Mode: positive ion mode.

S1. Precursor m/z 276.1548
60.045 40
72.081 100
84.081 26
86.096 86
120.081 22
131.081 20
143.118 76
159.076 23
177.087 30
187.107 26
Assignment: Fragment formulas: 143.118 C7H15N2O+, 86.096 C5H12N+, 72.081 C4H10N+, 60.045 C2H6NO+. Likely formula C11H21N3O5 ([M+H]+, ion C11H22N3O5+). Confidence 0.99. tR 0.5 min.
Ranked candidates for C11H21N3O5 [M+H]+: 15% Val-Ala-Ser, CC(NC(=O)C(N)C(C)C)C(=O)NC(CO)C(=O)O | 6% Val-Ser-Ala, CC(NC(=O)C(CO)NC(=O)C(N)C(C)C)C(=O)O | 4% Ser-Ala-Val, CC(NC(=O)C(N)CO)C(=O)NC(C(=O)O)C(C)C | 75% not listed

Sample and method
Acquired on: Q Exactive
Run type: pooled QC
Method: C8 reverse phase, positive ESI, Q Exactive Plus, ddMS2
Title: Mice GIMap Stomach Positive
